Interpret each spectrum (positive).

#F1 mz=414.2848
	135.1166 Th / 100
	153.1273 Th / 41
	107.0855 Th / 38 C8H11+
	167.1072 Th / 33 C10H15O2+
	357.2036 Th / 28
	151.1120 Th / 28
	123.1174 Th / 23
	121.1007 Th / 21
	149.0951 Th / 21
	133.1011 Th / 18
	93.0702 Th / 17 C7H9+
	139.1121 Th / 17 C9H15O+
	319.2275 Th / 14 C20H31O3+ loss of C2H9NO3
	95.0866 Th / 13
	109.1015 Th / 13 C8H13+
	109.0655 Th / 12 C7H9O+
	165.0903 Th / 12 C10H13O2+
	136.1200 Th / 12
	359.2216 Th / 11
	355.1905 Th / 10
	183.1043 Th / 10
	119.0850 Th / 9 C9H11+
Likely formula C22H36O6 ([M+NH4]+, ion C22H40NO6+). Observed at 6.1 min.

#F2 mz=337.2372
	121.1015 Th / 100
	135.1166 Th / 83
	107.0852 Th / 59 C8H11+
	139.1120 Th / 46 C9H15O+ loss of C11H18O3
	153.1269 Th / 39
	149.0959 Th / 33
	95.0854 Th / 30 C7H11+
	93.0705 Th / 29 C7H9+
	167.1081 Th / 29
	81.0702 Th / 28 C6H9+
	123.1167 Th / 28
	109.1016 Th / 28 C8H13+
	125.0588 Th / 20 C7H9O2+
	97.0653 Th / 19 C6H9O+
	119.0848 Th / 19 C9H11+
	165.0898 Th / 19 C10H13O2+ loss of C10H20O2
	133.1013 Th / 19
	105.0701 Th / 18 C8H9+
	123.0798 Th / 18
	151.1128 Th / 14
	131.0855 Th / 12 C10H11+
	147.0818 Th / 12
Likely formula C20H32O4 ([M+H]+, ion C20H33O4+). Observed at 6.3 min.

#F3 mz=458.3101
	135.1169 Th / 100
	151.1118 Th / 60
	153.1271 Th / 52
	149.0957 Th / 32
	107.0850 Th / 32 C8H11+
	133.1004 Th / 28
	341.2064 Th / 27
	123.1161 Th / 20
	93.0702 Th / 19 C7H9+
	401.2299 Th / 17
	343.2265 Th / 16 C22H31O3+ loss of C2H13NO4
	167.1075 Th / 15
	121.1009 Th / 14
	119.0866 Th / 13
	136.1199 Th / 12
	109.1010 Th / 12 C8H13+
	139.1112 Th / 12 C9H15O+
	153.0904 Th / 11 C9H13O2+
	165.0924 Th / 10
	109.0664 Th / 9
	135.0821 Th / 8
	123.0794 Th / 8
Likely formula C24H40O7 ([M+NH4]+, ion C24H44NO7+). Observed at 6.3 min.

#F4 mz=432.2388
	119.0854 Th / 100 C9H11+
	135.0795 Th / 65 C9H11O+
	135.1168 Th / 63
	107.0858 Th / 50 C8H11+
	167.1079 Th / 20
	151.1122 Th / 19
	375.2164 Th / 18 C22H31O5+ loss of C2H3NO
	93.0702 Th / 17 C7H9+
	373.1993 Th / 15 C22H29O5+ loss of C2H5NO
	186.1487 Th / 14 C10H20NO2+
	109.0645 Th / 12 C7H9O+
	149.0967 Th / 12
	172.1322 Th / 10 C9H18NO2+
	133.1016 Th / 10
	120.0883 Th / 10
	121.1009 Th / 10
	123.1145 Th / 10
	109.1022 Th / 9
	136.1204 Th / 9
	141.0535 Th / 9 C7H9O3+
	175.1114 Th / 9 C12H15O+
	95.0859 Th / 8 C7H11+
Ion formula C24H34NO6+; adduct and structure open. Observed at 6.3 min.
Chance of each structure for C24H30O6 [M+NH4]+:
- Eplerenone, COC(=O)C1C=C2CC(=O)CCC2(C)C23OC2CC2(C)C(CCC24CCC(=O)O4)C13: 6%
- Myrtucommulone B, CC(C)C(=O)c1c(O)cc(O)c2c1OC1=C(C(=O)C(C)(C)C(=O)C1(C)C)C2C(C)C: 5%
- other: 89%

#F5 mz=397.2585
	135.1166 Th / 100
	151.1116 Th / 35
	107.0853 Th / 33 C8H11+
	153.1283 Th / 28
	149.0974 Th / 26
	121.0992 Th / 26
	93.0706 Th / 26 C7H9+
	123.1168 Th / 25
	133.1000 Th / 24
	187.1502 Th / 23
	273.2215 Th / 22 C19H29O+ loss of C3H8O5
	167.1048 Th / 21
	301.2170 Th / 20 C20H29O2+ loss of C2H8O4
	137.0954 Th / 18 C9H13O+
	109.1012 Th / 13 C8H13+
	109.0657 Th / 12
	123.0799 Th / 12
	105.0704 Th / 11 C8H9+
	139.1102 Th / 11
	153.0918 Th / 11
	119.0849 Th / 11 C9H11+
	125.0960 Th / 10 C8H13O+
Ion formula C22H37O6+; adduct and structure open. Observed at 6.4 min.

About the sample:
Source given for the study: food metagenome
MS platform: maXis
Method: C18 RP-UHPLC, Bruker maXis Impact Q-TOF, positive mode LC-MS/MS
Extract: ethanol
Material: food and beverage
Title: Global Foodomics dataset 3500
Keywords: food
MassIVE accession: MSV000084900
